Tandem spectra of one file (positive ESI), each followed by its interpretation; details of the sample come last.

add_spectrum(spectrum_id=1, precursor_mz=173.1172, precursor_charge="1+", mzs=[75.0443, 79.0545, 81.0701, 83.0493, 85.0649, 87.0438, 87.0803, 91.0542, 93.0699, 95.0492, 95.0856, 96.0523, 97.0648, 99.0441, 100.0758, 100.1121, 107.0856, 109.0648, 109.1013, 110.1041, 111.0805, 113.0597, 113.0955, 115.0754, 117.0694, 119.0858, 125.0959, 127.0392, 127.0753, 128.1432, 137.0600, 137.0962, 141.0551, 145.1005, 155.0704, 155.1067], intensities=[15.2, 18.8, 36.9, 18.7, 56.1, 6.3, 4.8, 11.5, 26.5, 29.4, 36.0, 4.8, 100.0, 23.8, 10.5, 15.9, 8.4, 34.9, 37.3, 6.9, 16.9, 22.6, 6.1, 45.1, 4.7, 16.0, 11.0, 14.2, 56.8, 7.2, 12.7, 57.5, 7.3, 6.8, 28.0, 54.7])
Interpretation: Likely formula C9H16O3 ([M+H]+, ion C9H17O3+). (p = 0.97). It comes off at 3.3 min.
Peaks:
  155.1067 C9H15O2+ loss of H2O
  137.0962 C9H13O+ loss of 2 H2O
  127.0753 C7H11O2+ loss of C2H6O
  125.0959 C8H13O+ loss of CH4O2
  119.0858 C9H11+ loss of 3 H2O
  115.0754 C6H11O2+ loss of C3H6O
  113.0955 C7H13O+ loss of C2H4O2
  113.0597 C6H9O2+ loss of C3H8O
  111.0805 C7H11O+ loss of C2H6O2
  109.1013 C8H13+ loss of CH2O2 + H2O
  109.0648 C7H9O+ loss of C2H8O2
  107.0856 C8H11+ loss of CH6O3
  99.0441 C5H7O2+ loss of C4H10O
  97.0648 C6H9O+ loss of C3H8O2
  95.0856 C7H11+ loss of C2H6O3
  95.0492 C6H7O+ loss of C3H10O2
  93.0699 C7H9+ loss of C2H8O3
  91.0542 C7H7+ loss of C2H10O3
  87.0803 C5H11O+ loss of C4H6O2
  87.0438 C4H7O2+ loss of C5H10O
  85.0649 C5H9O+ loss of C4H8O2
  83.0493 C5H7O+ loss of C4H10O2
  81.0701 C6H9+ loss of C3H8O3
  79.0545 C6H7+ loss of C3H10O3
  75.0443 C3H7O2+ loss of C6H10O

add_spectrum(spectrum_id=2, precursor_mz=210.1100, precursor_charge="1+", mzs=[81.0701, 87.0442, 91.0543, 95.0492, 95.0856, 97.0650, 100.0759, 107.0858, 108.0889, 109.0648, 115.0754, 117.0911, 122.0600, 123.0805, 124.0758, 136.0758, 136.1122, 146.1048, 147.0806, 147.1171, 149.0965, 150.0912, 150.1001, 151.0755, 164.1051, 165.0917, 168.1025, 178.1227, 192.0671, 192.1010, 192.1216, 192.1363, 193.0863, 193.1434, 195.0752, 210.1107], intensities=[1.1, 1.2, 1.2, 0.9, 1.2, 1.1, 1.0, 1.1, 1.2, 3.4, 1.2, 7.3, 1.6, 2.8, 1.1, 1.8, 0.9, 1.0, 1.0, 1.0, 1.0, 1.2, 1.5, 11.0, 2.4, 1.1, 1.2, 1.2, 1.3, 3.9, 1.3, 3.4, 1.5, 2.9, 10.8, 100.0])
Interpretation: Composition C9H17NNaO3+; not identified further. Another ion of the same compound would help confirm this. (p = 0.92). It comes off at 4.0 min.
Peaks:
  210.1107 precursor
  168.1025 C9H14NO2+ loss of H3NaO
  164.1051 C8H15NNaO+ loss of CH2O2
  151.0755 C9H11O2+ loss of H6NNaO
  150.0912 C9H12NO+ loss of H5NaO2
  136.1122 C9H14N+ loss of H3NaO3
  136.0758 C8H10NO+ loss of CH7NaO2
  124.0758 C7H10NO+ loss of C2H7NaO2
  123.0805 C8H11O+ loss of CH6NNaO2
  122.0600 C7H8NO+ loss of C2H9NaO2
  117.0911 C6H13O2+ loss of C3H4NNaO
  115.0754 C6H11O2+ loss of C3H6NNaO
  109.0648 C7H9O+
  107.0858 C8H11+
  100.0759 C5H10NO+
  97.0650 C6H9O+
  95.0856 C7H11+
  95.0492 C6H7O+
  91.0543 C7H7+
  87.0442 C4H7O2+
  81.0701 C6H9+

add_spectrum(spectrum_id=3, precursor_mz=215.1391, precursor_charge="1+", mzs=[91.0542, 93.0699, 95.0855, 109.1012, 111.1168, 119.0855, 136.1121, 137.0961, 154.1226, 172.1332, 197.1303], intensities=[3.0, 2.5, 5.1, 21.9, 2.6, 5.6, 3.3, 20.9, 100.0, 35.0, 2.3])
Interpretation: Likely formula C10H18N2O3 ([M+H]+, ion C10H19N2O3+). (p = 0.94). It comes off at 4.1 min.
Peaks:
  172.1332 C9H18NO2+ loss of HNCO
  154.1226 C9H16NO+ loss of CH3NO2
  137.0961 C9H13O+ loss of CH6N2O2
  119.0855 C9H11+ loss of CH8N2O3
  109.1012 C8H13+
  95.0855 C7H11+
Structure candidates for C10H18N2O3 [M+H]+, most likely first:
  0.35 Dethiobiotin, CC1NC(=O)NC1CCCCCC(=O)O
  0.04 2-[1-[(carbamoylamino)methyl]cyclohexyl]acetic acid, NC(=O)NCC1(CC(=O)O)CCCCC1
  0.61 other

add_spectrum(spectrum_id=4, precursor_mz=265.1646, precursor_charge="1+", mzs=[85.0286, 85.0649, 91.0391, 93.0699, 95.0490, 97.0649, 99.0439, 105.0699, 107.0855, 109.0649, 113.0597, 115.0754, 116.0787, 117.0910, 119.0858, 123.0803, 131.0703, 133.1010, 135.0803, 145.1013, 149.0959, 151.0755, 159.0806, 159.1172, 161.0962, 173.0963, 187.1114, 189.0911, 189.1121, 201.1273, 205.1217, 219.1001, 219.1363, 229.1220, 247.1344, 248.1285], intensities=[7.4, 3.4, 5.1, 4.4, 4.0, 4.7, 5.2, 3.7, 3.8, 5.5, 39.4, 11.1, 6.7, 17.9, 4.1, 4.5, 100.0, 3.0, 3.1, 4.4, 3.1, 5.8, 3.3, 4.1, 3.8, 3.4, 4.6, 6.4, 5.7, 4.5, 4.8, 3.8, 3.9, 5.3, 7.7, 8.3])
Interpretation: Likely formula C12H24O6 ([M+H]+, ion C12H25O6+). (p = 0.98). It comes off at 4.5 min.
Peaks:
  189.1121 C9H17O4+ loss of C3H8O2
  151.0755 C9H11O2+
  145.1013 C11H13+
  131.0703 C6H11O3+
  123.0803 C8H11O+
  119.0858 C9H11+
  117.0910 C6H13O2+
  115.0754 C6H11O2+
  113.0597 C6H9O2+
  109.0649 C7H9O+
  99.0439 C5H7O2+
  97.0649 C6H9O+
  95.0490 C6H7O+
  93.0699 C7H9+
  91.0391 C3H7O3+
  85.0286 C4H5O2+

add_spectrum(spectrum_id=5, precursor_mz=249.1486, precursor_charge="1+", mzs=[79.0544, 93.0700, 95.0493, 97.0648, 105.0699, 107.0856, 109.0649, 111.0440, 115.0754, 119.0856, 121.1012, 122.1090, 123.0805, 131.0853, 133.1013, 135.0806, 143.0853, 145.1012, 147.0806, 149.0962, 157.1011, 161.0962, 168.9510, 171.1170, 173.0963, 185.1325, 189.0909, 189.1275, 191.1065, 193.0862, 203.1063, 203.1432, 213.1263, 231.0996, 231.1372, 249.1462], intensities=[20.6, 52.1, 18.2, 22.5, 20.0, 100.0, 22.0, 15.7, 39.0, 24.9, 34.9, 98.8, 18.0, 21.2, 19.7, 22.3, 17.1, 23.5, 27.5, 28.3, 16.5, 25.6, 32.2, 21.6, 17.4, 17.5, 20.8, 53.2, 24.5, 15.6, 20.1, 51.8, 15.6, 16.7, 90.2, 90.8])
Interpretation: No annotation. It comes off at 5.5 min.

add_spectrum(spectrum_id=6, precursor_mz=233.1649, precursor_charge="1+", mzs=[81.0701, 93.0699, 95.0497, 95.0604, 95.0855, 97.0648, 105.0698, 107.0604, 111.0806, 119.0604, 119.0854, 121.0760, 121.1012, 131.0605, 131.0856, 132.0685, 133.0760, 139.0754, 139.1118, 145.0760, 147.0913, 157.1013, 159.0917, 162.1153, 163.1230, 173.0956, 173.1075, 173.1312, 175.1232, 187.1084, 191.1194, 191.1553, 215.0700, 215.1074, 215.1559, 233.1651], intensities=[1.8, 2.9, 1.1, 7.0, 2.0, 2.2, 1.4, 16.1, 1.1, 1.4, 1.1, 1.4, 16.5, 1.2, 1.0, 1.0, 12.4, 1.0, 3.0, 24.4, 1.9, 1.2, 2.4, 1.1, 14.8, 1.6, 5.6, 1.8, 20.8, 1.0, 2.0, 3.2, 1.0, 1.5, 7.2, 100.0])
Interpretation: Ion formula probably C14H21N2O+. (p = 0.72). It comes off at 6.8 min.
Peaks:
  233.1651 precursor
  191.1553 C12H19N2+ loss of C2H2O
  175.1232 C11H15N2+ loss of C3H6O
  173.1075 C11H13N2+ loss of C3H8O
  173.0956 C12H13O+ loss of C2H8N2
  163.1230 C10H15N2+ loss of C4H6O
  159.0917 C10H11N2+ loss of C4H10O
  157.1013 C12H13+ loss of C2H8N2O
  147.0913 C9H11N2+ loss of C5H10O
  145.0760 C9H9N2+ loss of C5H12O
  139.1118 C9H15O+ loss of C5H6N2
  133.0760 C8H9N2+
  131.0856 C10H11+
  131.0605 C8H7N2+
  121.1012 C9H13+
  121.0760 C7H9N2+
  119.0854 C9H11+
  119.0604 C7H7N2+
  111.0806 C7H11O+
  107.0604 C6H7N2+
  105.0698 C8H9+
  95.0855 C7H11+
  95.0604 C5H7N2+
  95.0497 C6H7O+
  93.0699 C7H9+
  81.0701 C6H9+

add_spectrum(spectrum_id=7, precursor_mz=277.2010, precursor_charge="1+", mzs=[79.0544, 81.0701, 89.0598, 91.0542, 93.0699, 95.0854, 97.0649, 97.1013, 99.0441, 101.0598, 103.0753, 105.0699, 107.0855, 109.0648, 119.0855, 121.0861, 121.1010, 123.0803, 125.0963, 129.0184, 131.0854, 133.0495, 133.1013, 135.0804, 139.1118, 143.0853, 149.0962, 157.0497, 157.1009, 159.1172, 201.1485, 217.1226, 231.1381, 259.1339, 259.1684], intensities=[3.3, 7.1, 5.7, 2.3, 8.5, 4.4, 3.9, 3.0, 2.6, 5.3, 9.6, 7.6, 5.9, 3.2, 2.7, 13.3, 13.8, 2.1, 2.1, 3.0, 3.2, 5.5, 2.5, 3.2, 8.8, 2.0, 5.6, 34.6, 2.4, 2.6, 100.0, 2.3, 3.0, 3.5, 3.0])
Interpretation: Likely formula C14H28O5 ([M+H]+, ion C14H29O5+). (p = 0.99). It comes off at 7.3 min.
Peaks:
  201.1485 C11H21O3+ loss of C3H8O2
  149.0962 C10H13O+
  139.1118 C9H15O+
  133.0495 C5H9O4+
  121.1010 C9H13+
  121.0861 C5H13O3+
  107.0855 C8H11+
  105.0699 C8H9+
  103.0753 C5H11O2+
  101.0598 C5H9O2+
  95.0854 C7H11+
  93.0699 C7H9+
  89.0598 C4H9O2+
  81.0701 C6H9+
Structure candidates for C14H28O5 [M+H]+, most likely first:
  0.13 COCCOCCOC(=O)CCCCCCCCO (in silico)
  0.87 other

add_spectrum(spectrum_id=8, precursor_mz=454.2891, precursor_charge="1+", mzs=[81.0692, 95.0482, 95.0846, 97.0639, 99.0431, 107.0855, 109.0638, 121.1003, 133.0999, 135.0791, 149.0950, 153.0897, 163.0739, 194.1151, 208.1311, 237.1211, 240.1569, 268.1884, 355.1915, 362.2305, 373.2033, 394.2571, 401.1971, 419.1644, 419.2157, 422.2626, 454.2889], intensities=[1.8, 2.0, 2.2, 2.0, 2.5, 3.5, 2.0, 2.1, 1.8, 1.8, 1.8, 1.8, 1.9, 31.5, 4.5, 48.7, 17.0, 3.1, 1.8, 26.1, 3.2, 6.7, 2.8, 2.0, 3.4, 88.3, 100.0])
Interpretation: Likely formula C21H41N3O6 ([M+Na]+, ion C21H41N3NaO6+). (p = 0.93). It comes off at 7.3 min.
Peaks:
  454.2889 precursor
  422.2626 C20H37N3NaO5+ loss of CH4O
  394.2571 C20H37NNaO5+ loss of CH4N2O
  362.2305 C19H33NNaO4+ loss of C2H8N2O2
  240.1569 C11H23NNaO3+
  237.1211 C10H18N2NaO3+
  208.1311 C10H19NNaO2+
  194.1151 C9H17NNaO2+

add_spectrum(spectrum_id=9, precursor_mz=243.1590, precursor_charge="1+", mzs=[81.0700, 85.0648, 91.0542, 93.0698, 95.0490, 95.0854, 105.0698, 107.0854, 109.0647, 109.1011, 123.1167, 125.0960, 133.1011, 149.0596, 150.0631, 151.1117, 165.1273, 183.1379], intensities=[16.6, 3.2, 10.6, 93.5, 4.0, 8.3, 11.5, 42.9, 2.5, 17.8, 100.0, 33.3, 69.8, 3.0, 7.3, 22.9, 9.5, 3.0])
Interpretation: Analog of 2-[(2R,5S)-5-[(2S)-2-hydroxybutyl]oxolan-2-yl]propanoic acid (CCC(O)CC1CCC(C(C)C(=O)O)O1); mass difference +26.0157, +C2H2. So [M+H]+ of C13H22O4. The formula is firmer than the structure. It comes off at 7.5 min.
Peaks:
  165.1273 C11H17O+ loss of C2H6O3
  151.1117 C10H15O+ loss of C3H8O3
  133.1011 C10H13+
  125.0960 C8H13O+
  123.1167 C9H15+
  109.1011 C8H13+
  109.0647 C7H9O+
  107.0854 C8H11+
  105.0698 C8H9+
  95.0854 C7H11+
  95.0490 C6H7O+
  93.0698 C7H9+
  85.0648 C5H9O+
  81.0700 C6H9+

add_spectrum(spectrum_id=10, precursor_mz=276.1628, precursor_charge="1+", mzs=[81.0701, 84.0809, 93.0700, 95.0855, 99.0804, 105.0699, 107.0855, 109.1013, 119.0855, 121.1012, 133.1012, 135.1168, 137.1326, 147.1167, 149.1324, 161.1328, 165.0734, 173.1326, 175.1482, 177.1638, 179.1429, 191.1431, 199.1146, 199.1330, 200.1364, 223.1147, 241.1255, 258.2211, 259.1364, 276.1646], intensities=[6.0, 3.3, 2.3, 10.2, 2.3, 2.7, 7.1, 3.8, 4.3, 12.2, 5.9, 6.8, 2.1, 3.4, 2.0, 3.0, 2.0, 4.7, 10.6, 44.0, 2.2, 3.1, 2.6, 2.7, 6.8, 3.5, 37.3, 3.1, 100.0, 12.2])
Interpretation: Likely formula C13H22O3S ([M+NH4]+, ion C13H26NO3S+). (p = 0.96). It comes off at 7.7 min.
Peaks:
  276.1646 precursor
  259.1364 C13H23O3S+ loss of NH3
  241.1255 C13H21O2S+ loss of H2O + NH3
  177.1638 C13H21+ loss of H5NO3S
  175.1482 C13H19+
  173.1326 C13H17+
  135.1168 C10H15+
  133.1012 C10H13+
  121.1012 C9H13+
  119.0855 C9H11+
  107.0855 C8H11+
  95.0855 C7H11+
  81.0701 C6H9+

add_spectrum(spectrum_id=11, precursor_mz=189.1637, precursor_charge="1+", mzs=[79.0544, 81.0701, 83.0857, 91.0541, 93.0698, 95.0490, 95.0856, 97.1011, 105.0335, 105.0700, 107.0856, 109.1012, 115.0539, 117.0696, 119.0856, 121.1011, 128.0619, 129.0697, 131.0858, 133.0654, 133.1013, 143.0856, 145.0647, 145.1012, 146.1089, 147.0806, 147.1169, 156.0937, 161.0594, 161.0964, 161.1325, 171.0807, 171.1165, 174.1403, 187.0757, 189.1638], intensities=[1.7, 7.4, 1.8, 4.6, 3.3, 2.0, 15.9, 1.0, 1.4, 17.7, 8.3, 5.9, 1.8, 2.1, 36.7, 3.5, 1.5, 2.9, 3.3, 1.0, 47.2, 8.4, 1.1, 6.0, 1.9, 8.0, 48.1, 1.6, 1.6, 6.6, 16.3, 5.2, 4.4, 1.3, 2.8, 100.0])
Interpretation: Composition C14H21+; not identified further. (p = 1.00). It comes off at 8.3 min.
Peaks:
  189.1638 precursor
  161.1325 C12H17+ loss of C2H4
  147.1169 C11H15+ loss of C3H6
  145.1012 C11H13+ loss of C3H8
  133.1013 C10H13+ loss of C4H8
  131.0858 C10H11+ loss of C4H10
  121.1011 C9H13+ loss of C5H8
  119.0856 C9H11+ loss of C5H10
  117.0696 C9H9+ loss of C5H12
  109.1012 C8H13+ loss of C6H8
  107.0856 C8H11+ loss of C6H10
  105.0700 C8H9+ loss of C6H12
  95.0856 C7H11+ loss of C7H10
  93.0698 C7H9+ loss of C7H12
  91.0541 C7H7+ loss of C7H14
  81.0701 C6H9+

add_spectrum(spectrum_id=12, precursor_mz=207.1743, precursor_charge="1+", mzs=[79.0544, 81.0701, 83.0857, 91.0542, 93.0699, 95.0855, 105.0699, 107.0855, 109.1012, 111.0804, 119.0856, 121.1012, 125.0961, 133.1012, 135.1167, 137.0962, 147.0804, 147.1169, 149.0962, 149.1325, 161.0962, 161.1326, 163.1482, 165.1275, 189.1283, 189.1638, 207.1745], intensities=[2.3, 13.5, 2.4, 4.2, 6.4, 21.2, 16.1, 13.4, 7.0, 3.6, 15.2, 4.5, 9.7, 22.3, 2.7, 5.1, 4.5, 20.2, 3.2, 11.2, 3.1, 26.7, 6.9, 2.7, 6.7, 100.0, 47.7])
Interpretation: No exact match. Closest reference: FA 14:1 ([M+H-H2O]+ 209.1900), shifted by -2.0157 (-H2). That gives C14H23O+. The link is tentative. It comes off at 8.3 min.
Peaks:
  207.1745 precursor
  189.1638 C14H21+ loss of H2O
  163.1482 C12H19+ loss of C2H4O
  161.1326 C12H17+ loss of C2H6O
  149.1325 C11H17+ loss of C3H6O
  147.1169 C11H15+ loss of C3H8O
  137.0962 C9H13O+ loss of C5H10
  135.1167 C10H15+ loss of C4H8O
  133.1012 C10H13+ loss of C4H10O
  125.0961 C8H13O+ loss of C6H10
  121.1012 C9H13+ loss of C5H10O
  119.0856 C9H11+ loss of C5H12O
  111.0804 C7H11O+ loss of C7H12
  109.1012 C8H13+ loss of C6H10O
  107.0855 C8H11+
  105.0699 C8H9+
  95.0855 C7H11+
  93.0699 C7H9+
  91.0542 C7H7+
  83.0857 C6H11+
  81.0701 C6H9+
  79.0544 C6H7+

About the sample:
Source given for the study: environmental samples
Instrument: Q Exactive
Study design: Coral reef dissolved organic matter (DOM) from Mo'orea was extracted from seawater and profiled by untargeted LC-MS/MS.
Material: seawater DOM (PPL extract)
Setting: coral reef, Mo'orea
Method: Q Exactive LC-MS/MS, PPL extract
Study: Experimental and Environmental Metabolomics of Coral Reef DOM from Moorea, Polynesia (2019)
